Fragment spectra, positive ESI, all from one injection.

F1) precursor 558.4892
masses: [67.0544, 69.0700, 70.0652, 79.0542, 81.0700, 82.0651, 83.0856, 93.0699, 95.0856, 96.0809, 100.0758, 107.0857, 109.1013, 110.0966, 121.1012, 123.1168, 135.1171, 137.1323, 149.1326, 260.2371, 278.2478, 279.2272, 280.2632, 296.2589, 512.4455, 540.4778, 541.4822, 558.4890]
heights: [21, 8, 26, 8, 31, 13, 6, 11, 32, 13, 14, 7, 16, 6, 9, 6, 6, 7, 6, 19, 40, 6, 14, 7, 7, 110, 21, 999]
ann: ["C5H7+", "C5H9+", "C4H8N+", "C6H7+", "C6H9+", "C5H8N+", "C6H11+", "C7H9+", "C7H11+", "C6H10N+", "C5H10NO+", "C8H11+", "C8H13+", "C7H12N+", "C9H13+", "C9H15+", "C10H15+", "C10H17+", "C11H17+", "C18H30N+", "C18H32NO+", null, "C18H34NO+", "C18H34NO2+", "C34H58NO2+ loss of C2H6O", "C36H62NO2+ loss of H2O", null, "C36H64NO3+ (precursor)"]
Annotation: Likely formula C36H63NO3 ([M+H]+, ion C36H64NO3+). Elutes at 8.6 min.

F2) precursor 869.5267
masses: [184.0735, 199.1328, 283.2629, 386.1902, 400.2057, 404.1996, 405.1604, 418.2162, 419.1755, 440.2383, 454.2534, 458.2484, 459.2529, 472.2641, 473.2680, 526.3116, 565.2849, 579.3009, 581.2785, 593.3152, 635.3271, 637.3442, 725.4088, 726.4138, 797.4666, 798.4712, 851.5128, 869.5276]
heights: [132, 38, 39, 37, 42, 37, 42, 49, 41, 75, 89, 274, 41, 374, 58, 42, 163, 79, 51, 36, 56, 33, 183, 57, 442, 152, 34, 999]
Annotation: Not annotated. Elutes at 9.1 min.

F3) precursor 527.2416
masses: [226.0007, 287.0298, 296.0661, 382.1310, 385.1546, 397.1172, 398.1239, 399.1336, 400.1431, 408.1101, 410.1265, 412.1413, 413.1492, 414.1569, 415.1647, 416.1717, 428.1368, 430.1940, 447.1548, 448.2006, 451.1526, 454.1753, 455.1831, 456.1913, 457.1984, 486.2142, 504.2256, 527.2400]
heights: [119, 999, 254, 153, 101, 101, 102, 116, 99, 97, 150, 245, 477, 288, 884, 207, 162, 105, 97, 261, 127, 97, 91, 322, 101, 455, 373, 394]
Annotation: Unknown. Elutes at 8.4 min.

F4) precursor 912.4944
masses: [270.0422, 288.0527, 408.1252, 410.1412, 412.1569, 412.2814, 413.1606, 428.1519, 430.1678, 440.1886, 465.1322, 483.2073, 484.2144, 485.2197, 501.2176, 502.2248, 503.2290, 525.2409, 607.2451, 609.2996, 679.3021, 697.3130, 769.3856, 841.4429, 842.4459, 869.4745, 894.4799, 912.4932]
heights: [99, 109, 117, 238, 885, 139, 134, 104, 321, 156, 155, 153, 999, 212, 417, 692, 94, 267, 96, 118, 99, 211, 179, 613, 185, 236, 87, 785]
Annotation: No confident match or formula. Elutes at 8.9 min.

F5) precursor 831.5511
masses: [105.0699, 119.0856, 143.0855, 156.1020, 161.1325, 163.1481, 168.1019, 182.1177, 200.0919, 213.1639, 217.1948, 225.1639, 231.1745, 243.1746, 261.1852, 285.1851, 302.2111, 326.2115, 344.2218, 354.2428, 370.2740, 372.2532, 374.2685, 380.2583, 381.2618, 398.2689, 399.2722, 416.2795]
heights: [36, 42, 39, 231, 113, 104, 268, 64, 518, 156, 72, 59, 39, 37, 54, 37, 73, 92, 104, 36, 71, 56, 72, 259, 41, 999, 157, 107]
ann: [null, "C9H11+", null, "C8H14NO2+", "C12H17+", "C12H19+", "C9H14NO2+", "C10H16NO2+", "C9H14NO4+", "C16H21+", "C16H25+", "C17H21+", null, null, "C17H25O2+", null, "C19H28NO2+", "C21H28NO2+", "C21H30NO3+", null, "C24H36NO2+", "C23H34NO3+", "C23H36NO3+", "C25H34NO2+", null, "C25H36NO3+", null, "C25H38NO4+"]
Annotation: Composition C50H75N2O8+; not identified further. This ion alone may not settle the call. Elutes at 7.7 min.

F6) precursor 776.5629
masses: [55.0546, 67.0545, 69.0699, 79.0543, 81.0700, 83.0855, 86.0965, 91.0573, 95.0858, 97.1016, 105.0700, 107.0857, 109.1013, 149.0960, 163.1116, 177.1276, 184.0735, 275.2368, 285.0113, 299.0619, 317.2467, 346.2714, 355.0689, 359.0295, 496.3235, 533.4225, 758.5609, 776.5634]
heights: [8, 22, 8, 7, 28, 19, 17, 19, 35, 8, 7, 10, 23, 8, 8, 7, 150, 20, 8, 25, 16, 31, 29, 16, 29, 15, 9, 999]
ann: ["C4H7+", "C5H7+", "C5H9+", "C6H7+", "C6H9+", "C6H11+", "C5H12N+", null, "C7H11+", "C7H13+", "C8H9+", "C8H11+", "C8H13+", "C10H13O+", "C11H15O+", "C12H17O+", "C5H15NO4P+", "C19H31O+", null, null, "C21H33O2+", null, null, null, null, null, null, "C45H79NO7P+ (precursor)"]
Annotation: The ion is best explained as C45H79NO7P+. Elutes at 10.0 min.

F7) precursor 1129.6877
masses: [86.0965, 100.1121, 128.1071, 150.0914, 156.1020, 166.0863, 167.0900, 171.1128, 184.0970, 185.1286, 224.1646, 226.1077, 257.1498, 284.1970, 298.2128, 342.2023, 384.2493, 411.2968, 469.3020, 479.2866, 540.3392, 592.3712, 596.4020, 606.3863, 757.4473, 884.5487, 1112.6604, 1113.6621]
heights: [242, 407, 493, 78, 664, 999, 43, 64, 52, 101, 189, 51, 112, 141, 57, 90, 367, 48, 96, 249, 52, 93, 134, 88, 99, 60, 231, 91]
ann: ["C5H12N+", "C6H14N+", "C7H14NO+", "C9H12NO+", "C8H14NO2+", "C9H12NO2+", null, "C8H15N2O2+", "C9H14NO3+", "C9H17N2O2+", "C13H22NO2+", "C11H16NO4+", "C12H21N2O4+", "C14H26N3O3+", "C15H28N3O3+", "C16H28N3O5+", null, null, null, null, null, null, null, null, null, null, "C56H90N9O14+ loss of NH3", null]
Annotation: Likely formula C56H89N9O14 ([M+NH4]+, ion C56H93N10O14+). Class: Peptidomimetics. Elutes at 7.4 min.

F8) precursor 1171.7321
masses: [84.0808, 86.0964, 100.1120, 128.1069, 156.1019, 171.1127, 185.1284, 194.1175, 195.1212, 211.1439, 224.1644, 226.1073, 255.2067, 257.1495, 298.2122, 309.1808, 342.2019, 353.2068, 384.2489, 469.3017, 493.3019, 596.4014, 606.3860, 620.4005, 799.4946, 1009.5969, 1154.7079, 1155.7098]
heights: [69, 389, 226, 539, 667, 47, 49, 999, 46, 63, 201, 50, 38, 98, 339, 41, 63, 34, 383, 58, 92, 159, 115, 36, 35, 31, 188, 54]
ann: ["C5H10N+", "C5H12N+", "C6H14N+", "C7H14NO+", "C8H14NO2+", "C8H15N2O2+", "C9H17N2O2+", "C11H16NO2+", null, "C11H19N2O2+", "C13H22NO2+", "C11H16NO4+", null, "C12H21N2O4+", "C15H28N3O3+", "C16H25N2O4+", "C16H28N3O5+", null, "C19H34N3O5+", null, null, null, null, null, null, null, "C59H96N9O14+ loss of NH3", null]
Annotation: Composition C59H99N10O14+; not identified further. This ion alone may not settle the call. Elutes at 8.3 min.

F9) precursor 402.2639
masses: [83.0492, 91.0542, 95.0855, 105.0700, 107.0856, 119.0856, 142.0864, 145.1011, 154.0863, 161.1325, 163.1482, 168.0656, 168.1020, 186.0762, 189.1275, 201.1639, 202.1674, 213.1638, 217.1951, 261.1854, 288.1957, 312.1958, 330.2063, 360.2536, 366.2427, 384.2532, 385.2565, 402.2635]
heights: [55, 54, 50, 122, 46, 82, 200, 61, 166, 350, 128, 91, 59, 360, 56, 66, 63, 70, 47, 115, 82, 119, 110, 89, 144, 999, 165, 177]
ann: [null, "C7H7+", "C7H11+", "C8H9+", "C8H11+", "C9H11+", "C7H12NO2+", "C11H13+", "C8H12NO2+", "C12H17+", "C12H19+", "C8H10NO3+", "C9H14NO2+", "C8H12NO4+", "C13H17O+", "C15H21+", null, "C16H21+ loss of C8H15NO4", "C16H25+ loss of C8H11NO4", "C17H25O2+ loss of C7H11NO2", "C18H26NO2+ loss of C6H10O2", "C20H26NO2+ loss of C4H10O2", "C20H28NO3+ loss of C4H8O", "C22H34NO3+ loss of C2H2O", "C24H32NO2+ loss of 2 H2O", "C24H34NO3+ loss of H2O", null, "C24H36NO4+ (precursor)"]
Annotation: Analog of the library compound (CCC(C)c1c(O)c(C(=O)C2C3C(C)CC(C)CC3C=CC2C2(C)OC2C)c(O)n1C); mass difference -28.0313, -C2H4. That gives C24H35NO4 ([M+H]+). The link is tentative. Elutes at 7.3 min.

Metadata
Organism or sample type: Alternaria
Acquired on: Q Exactive
Sample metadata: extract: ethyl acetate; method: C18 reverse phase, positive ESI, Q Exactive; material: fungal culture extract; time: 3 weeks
Title: Chemical and Genetic Fungal Diversity
